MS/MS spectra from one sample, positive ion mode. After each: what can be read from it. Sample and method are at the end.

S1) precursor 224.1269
58.0651 / 9 (C3H8N+); 60.0807 / 7 (C3H10N+); 79.0538 / 7 (C6H7+); 91.0537 / 2 (C7H7+); 93.0693 / 23 (C7H9+); 101.9492 / 1; 119.0482 / 2 (C8H7O+); 121.0641 / 19 (C8H9O+)
155.9739 / 2; 165.0537 / 42 (C9H9O3+); 177.9553 / 1; 200.9712 / 2; 224.1268 / 100 (precursor)
ID: Ion formula C12H18NO3+; adduct and structure open. Retention time: 4.5 min.
Structure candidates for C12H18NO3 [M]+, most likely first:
tyrosine betaine, C[N+](C)(C)C(Cc1ccc(O)cc1)C(=O)O, p=0.10
C[N+](C)(C)CC(OC(=O)O)c1ccccc1 (in silico), p=0.05
other, p=0.85

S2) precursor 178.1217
58.0651 / 17 (C3H8N+); 59.0728 / 1; 88.0210 / 3; 91.0536 / 7 (C7H7+); 119.0484 / 42 (C8H7O+); 120.0518 / 1; 178.1216 / 100 (precursor)
ID: Ion formula C11H16NO+; adduct and structure open. Likely class: Benzene and substituted derivatives. Retention time: 4.5 min.

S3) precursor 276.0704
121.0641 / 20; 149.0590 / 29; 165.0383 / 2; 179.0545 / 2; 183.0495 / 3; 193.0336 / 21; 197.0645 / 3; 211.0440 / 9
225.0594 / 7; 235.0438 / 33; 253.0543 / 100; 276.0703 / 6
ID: Unknown. Retention time: 4.6 min.

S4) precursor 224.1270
58.0651 / 9 (C3H8N+); 60.0807 / 6 (C3H10N+); 72.9506 / 1; 79.0538 / 6 (C6H7+); 91.0536 / 1; 93.0693 / 22 (C7H9+); 101.9492 / 1; 119.0485 / 2 (C8H7O+)
121.0641 / 16 (C8H9O+); 155.9734 / 1; 165.0537 / 40 (C9H9O3+); 177.9552 / 1; 182.9017 / 1; 200.9716 / 2; 224.1267 / 100 (precursor)
ID: Ion formula C12H18NO3+; adduct and structure open. Retention time: 4.6 min.

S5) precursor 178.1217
58.0651 / 18 (C3H8N+); 59.0729 / 1; 88.0211 / 2; 91.0537 / 8 (C7H7+); 119.0485 / 43 (C8H7O+); 160.0763 / 1; 178.1217 / 100 (precursor)
ID: Ion formula C11H16NO+; adduct and structure open. Likely class: Benzene and substituted derivatives. Retention time: 4.6 min.

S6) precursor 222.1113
58.0651 / 30 (C3H8N+); 59.0728 / 3; 60.0807 / 3 (C3H10N+); 73.0399 / 2; 87.0435 / 5 (C4H7O2+); 90.9760 / 2; 91.0536 / 7 (C7H7+); 116.0779 / 2
118.0405 / 2; 119.0484 / 33 (C8H7O+); 131.0691 / 2 (C6H11O3+); 135.0432 / 8 (C8H7O2+); 149.0227 / 1; 149.0586 / 1; 150.0258 / 1; 163.0379 / 20 (C9H7O3+)
163.0743 / 3 (C10H11O2+); 176.1060 / 1; 176.9795 / 2; 178.1216 / 38 (C11H16NO+); 198.9268 / 1; 199.9953 / 3; 204.1009 / 3 (C12H14NO2+); 204.1372 / 6
204.1735 / 2; 222.1111 / 100 (precursor)
ID: Ion formula C12H16NO3+; adduct and structure open. Retention time: 4.6 min.
Structure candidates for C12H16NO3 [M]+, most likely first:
C[N+](C)(C)CC(=O)c1ccc(C(=O)O)cc1 (in silico), p=0.09
C[N+](C)(C)C(C(=O)O)C(=O)c1ccccc1 (in silico), p=0.07
other, p=0.84

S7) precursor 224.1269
58.0651 / 9 (C3H8N+); 60.0807 / 6 (C3H10N+); 79.0538 / 6 (C6H7+); 91.0536 / 2 (C7H7+); 93.0693 / 21 (C7H9+); 101.9493 / 1; 119.0485 / 1; 121.0641 / 17 (C8H9O+)
155.9738 / 2; 165.0537 / 38 (C9H9O3+); 177.9556 / 1; 182.9005 / 1; 200.9712 / 2; 206.1168 / 1; 224.1268 / 100 (precursor)
ID: Ion formula C12H18NO3+; adduct and structure open. Retention time: 4.7 min.

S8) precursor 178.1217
58.0651 / 17 (C3H8N+); 59.0729 / 1; 88.0210 / 3; 91.0536 / 7 (C7H7+); 119.0485 / 41 (C8H7O+); 120.0514 / 1; 160.0741 / 1; 178.1216 / 100 (precursor)
ID: Ion formula C11H16NO+; adduct and structure open. Likely class: Benzene and substituted derivatives. Retention time: 4.7 min.

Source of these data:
Run type: pooled QC
Method: laboratory 30
Study: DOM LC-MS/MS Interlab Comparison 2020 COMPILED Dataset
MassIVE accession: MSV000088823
